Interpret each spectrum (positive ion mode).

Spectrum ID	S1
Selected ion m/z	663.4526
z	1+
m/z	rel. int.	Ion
495.2653	100	C30H40O4P+
439.2027	39	C26H32O4P+
551.3278	16	C34H48O4P+
383.1400	7	C22H24O4P+
57.0705	2
607.3898	1	C38H56O4P+
END
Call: Putatively Tris(2,4-di-tert-butylphenyl)phosphate (C42H63O4P, [M+H]+): CC(C)(C)c1ccc(OP(=O)(Oc2ccc(C(C)(C)C)cc2C(C)(C)C)Oc2ccc(C(C)(C)C)cc2C(C)(C)C)c(C(C)(C)C)c1. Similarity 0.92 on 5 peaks. Observed at 9.0 min. Collision energy 30.

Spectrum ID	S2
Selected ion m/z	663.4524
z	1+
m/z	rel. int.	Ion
495.2653	100	C30H40O4P+
439.2027	38	C26H32O4P+
551.3277	16	C34H48O4P+
383.1400	6	C22H24O4P+
57.0705	2
607.3900	1	C38H56O4P+
END
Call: Neutral formula C42H63O4P ([M+H]+); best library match Tris(2,4-di-tert-butylphenyl)phosphate, SMILES CC(C)(C)c1ccc(OP(=O)(Oc2ccc(C(C)(C)C)cc2C(C)(C)C)Oc2ccc(C(C)(C)C)cc2C(C)(C)C)c(C(C)(C)C)c1. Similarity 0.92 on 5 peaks. Observed at 8.9 min. Collision energy 30.

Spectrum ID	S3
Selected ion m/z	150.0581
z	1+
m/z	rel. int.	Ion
104.0532	100	C4H10NS+
133.0317	69	C5H9O2S+
56.0501	51	C3H6N+
102.0553	22	C4H8NO2+
150.0583	18	precursor
61.0113	17	C2H5S+
90.0918	16
87.0268	5	C4H7S+
74.0606	4	C3H8NO+
88.0761	4
END
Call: [M+H]+ of Methionine (C5H11NO2S); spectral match. CSCCC(N)C(=O)O. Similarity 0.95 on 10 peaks. Observed at 8.9 min. Collision energy 30.

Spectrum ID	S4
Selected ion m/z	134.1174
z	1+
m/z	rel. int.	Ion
86.0969	100	C5H12N+
134.1174	75	precursor
116.1071	6	C6H14NO+
117.1149	2
72.0813	2
90.0917	2
END
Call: The ion is C6H16NO2+. Observed at 8.9 min. Collision energy 30.

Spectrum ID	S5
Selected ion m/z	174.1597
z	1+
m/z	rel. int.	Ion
129.1023	100	C6H13N2O+
103.1233	10	C5H15N2+
86.0969	2
130.1226	2
END
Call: The ion is C8H20N3O+. Observed at 8.8 min. Collision energy 30.
Ranked candidates for C8H19N3O [M+H]+: 1-[3-(dimethylamino)propyl]-3-ethylurea, CCNC(=O)NCCCN(C)C: 0.20; other: 0.80

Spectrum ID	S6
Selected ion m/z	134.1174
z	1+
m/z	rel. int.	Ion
86.0969	100	C5H12N+
134.1174	73	precursor
116.1071	6	C6H14NO+
117.1149	2
90.0918	2
72.0814	1
58.0658	1
END
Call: The ion is C6H16NO2+. Class: Organonitrogen compounds. Observed at 8.8 min. Collision energy 30.

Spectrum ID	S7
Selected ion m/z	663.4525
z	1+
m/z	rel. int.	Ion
495.2655	100	C30H40O4P+
439.2029	40	C26H32O4P+
551.3280	16	C34H48O4P+
383.1402	7	C22H24O4P+
57.0705	2
607.3909	1	C38H56O4P+
END
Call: Level 2: Tris(2,4-di-tert-butylphenyl)phosphate | C42H63O4P | [M+H]+ | CC(C)(C)c1ccc(OP(=O)(Oc2ccc(C(C)(C)C)cc2C(C)(C)C)Oc2ccc(C(C)(C)C)cc2C(C)(C)C)c(C(C)(C)C)c1. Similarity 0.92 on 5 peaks. Observed at 8.8 min. Collision energy 30.

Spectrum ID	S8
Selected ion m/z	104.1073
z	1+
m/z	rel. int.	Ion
104.1073	100	precursor
60.0814	28	C3H10N+ protonated trimethylamine
58.0658	4	C3H8N+ dimethyliminium
61.0113	1
59.0736	1
END
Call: Best structure, with high confidence: Choline, C[N+](C)(C)CCO (C5H14NO, [M]+). Class: Organonitrogen compounds. Observed at 8.8 min. Collision energy 30.
Ranked candidates for C5H14NO [M]+: Choline, C[N+](C)(C)CCO: 0.93; other: 0.07

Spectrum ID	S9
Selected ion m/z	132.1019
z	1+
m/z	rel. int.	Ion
132.1019	100	precursor
88.0762	14	C4H10NO+
86.0969	5	C5H12N+
58.0658	4	C3H8N+
72.0813	1	C4H10N+
END
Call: The ion is C6H14NO2+. Observed at 9.0 min. Collision energy 30.

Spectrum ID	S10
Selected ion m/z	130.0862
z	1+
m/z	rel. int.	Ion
84.0813	100	C5H10N+
112.1124	52
130.0862	34	precursor
84.0448	25	C4H6NO+
57.0705	24	C4H9+
74.0969	20	C4H12N+
69.0703	9	C5H9+
86.0970	8	C5H12N+
58.0658	6	C3H8N+
76.0807	5
END
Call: Likely formula C6H11NO2 ([M+H]+, ion C6H12NO2+). Observed at 9.0 min. Collision energy 30.
Ranked candidates for C6H11NO2 [M+H]+: 2-iminohexanoic acid, CCCCC(=N)C(=O)O: 0.13; Pipecolic acid, O=C(O)C1CCCCN1: 0.07; 2-imino-3-methylpentanoic acid, CCC(C)C(=N)C(=O)O: 0.07; other: 0.73

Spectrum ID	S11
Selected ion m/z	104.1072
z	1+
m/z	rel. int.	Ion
104.1074	100	precursor
60.0814	25	C3H10N+ protonated trimethylamine
58.0658	4	C3H8N+ dimethyliminium
59.0736	1
END
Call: Best structure, with high confidence: Choline, C[N+](C)(C)CCO (C5H14NO, [M]+). Observed at 8.9 min. Collision energy 30.
Ranked candidates for C5H14NO [M]+: Choline, C[N+](C)(C)CCO: 0.93; other: 0.07

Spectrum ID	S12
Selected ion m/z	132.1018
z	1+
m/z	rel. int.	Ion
132.1019	100	precursor
88.0761	14	C4H10NO+
86.0969	9	C5H12N+
58.0658	7	C3H8N+
104.0709	1	C4H10NO2+
72.0812	1	C4H10N+
70.0656	1	C4H8N+
69.0705	1	C5H9+
73.0890	1
END
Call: The ion is C6H14NO2+. Observed at 8.9 min. Collision energy 30.
Ranked candidates: carboxymethyl-ethyl-dimethylazanium, CC[N+](C)(C)CC(=O)O as [M]+: 0.07; N,N-Diethylglycine, CCN(CC)CC(=O)O as [M+H]+: 0.06; other: 0.87

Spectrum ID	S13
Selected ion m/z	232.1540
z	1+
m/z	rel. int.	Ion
85.0289	100	C4H5O2+
232.1542	47	precursor
173.0808	29	C8H13O4+
60.0814	10	C3H10N+
144.1017	3	C7H14NO2+
71.0497	2	C4H7O+
END
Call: [M]+ of CAR 4:0, C11H22NO4; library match, given at the level the spectrum supports. Branching and the place of the chain on the backbone are not determined. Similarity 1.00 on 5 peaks. Observed at 9.0 min. Collision energy 30.

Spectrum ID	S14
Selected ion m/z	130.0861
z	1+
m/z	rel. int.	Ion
84.0813	100	C5H10N+
130.0862	28	precursor
112.1123	18
84.0448	6	C4H6NO+
57.0705	5	C4H9+
74.0970	4
86.0969	3
80.8971	2
65.9999	1
END
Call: Likely formula C6H11NO2 ([M+H]+, ion C6H12NO2+). Observed at 8.9 min. Collision energy 30.
Ranked candidates for C6H11NO2 [M+H]+: Pipecolic acid, O=C(O)C1CCCCN1: 0.19; N-Methyl-L-proline, CN1CCCC1C(=O)O: 0.05; cycloleucine, NC1(C(=O)O)CCCC1: 0.03; other: 0.73

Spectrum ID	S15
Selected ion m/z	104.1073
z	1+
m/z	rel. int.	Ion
104.1073	100	precursor
60.0814	26	C3H10N+ protonated trimethylamine
58.0657	4	C3H8N+ dimethyliminium
61.0113	2
56.0502	1
59.0736	1
END
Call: Best structure, with high confidence: Choline, C[N+](C)(C)CCO (C5H14NO, [M]+). Observed at 8.9 min. Collision energy 30.
Ranked candidates for C5H14NO [M]+: Choline, C[N+](C)(C)CCO: 0.93; other: 0.07

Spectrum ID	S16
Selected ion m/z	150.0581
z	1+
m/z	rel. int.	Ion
104.0531	100	C4H10NS+
133.0317	72	C5H9O2S+
56.0501	50	C3H6N+
102.0553	23	C4H8NO2+
150.0582	19	precursor
61.0113	18	C2H5S+
90.0917	17
87.0267	5	C4H7S+
74.0606	5	C3H8NO+
72.0813	2
END
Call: [M+H]+, C5H11NO2S, CSCCC(N)C(=O)O, Methionine [level 2]. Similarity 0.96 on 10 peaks. Observed at 8.8 min. Collision energy 30.

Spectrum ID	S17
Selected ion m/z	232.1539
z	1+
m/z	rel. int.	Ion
85.0289	100	C4H5O2+
232.1541	39	precursor
173.0807	27	C8H13O4+
60.0814	12	C3H10N+
144.1018	3	C7H14NO2+
71.0497	2	C4H7O+
END
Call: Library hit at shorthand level: CAR 4:0 | C11H22NO4 | [M]+. The spectrum gives chain length, not branching or attachment site. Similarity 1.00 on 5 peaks. Observed at 8.9 min. Collision energy 30.

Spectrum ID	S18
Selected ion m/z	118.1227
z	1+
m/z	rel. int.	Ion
118.1227	100	precursor
100.1124	32	C6H14N+
72.0813	18	C4H10N+
86.0969	11	C5H12N+
74.0970	10	C4H12N+
58.0658	5	C3H8N+
59.0736	4
60.0813	2	C3H10N+
101.1201	2
90.0918	1
END
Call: Best structure, with high confidence: N,N-Diethylethanolamine, CCN(CC)CCO (C6H15NO, [M+H]+). Observed at 8.8 min. Collision energy 30.
Ranked candidates for C6H15NO [M+H]+: N,N-Diethylethanolamine, CCN(CC)CCO: 0.97; other: 0.03

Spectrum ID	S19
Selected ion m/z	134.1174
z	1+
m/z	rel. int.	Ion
86.0969	100	C5H12N+
134.1175	81	precursor
116.1070	5	C6H14NO+
117.1149	3
90.0917	2
72.0815	2
END
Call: The ion is C6H16NO2+. Observed at 8.9 min. Collision energy 30.

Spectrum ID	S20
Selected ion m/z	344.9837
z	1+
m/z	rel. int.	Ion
104.9927	100
262.9811	22	C5H4N4O7P+
180.9781	3
222.0047	2
198.9887	2
146.0186	1
END
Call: Level 4: C7H7N4O9P | [M+Na]+. Observed at 8.8 min. Collision energy 30.

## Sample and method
Source: Mus musculus
Instrument: Thermo Q Exactive HF-X Orbitrap
Sample metadata: material: Liver; method: HILIC positive mode; genotype: hepatic Pptc7 knockout; treatment: fasting 18 h; extract: acetonitrile/methanol/water 4/4/2; chromatography: HILIC; Merck ZIC-HILIC (2.1x100 mm, 3.5 μm)
Title: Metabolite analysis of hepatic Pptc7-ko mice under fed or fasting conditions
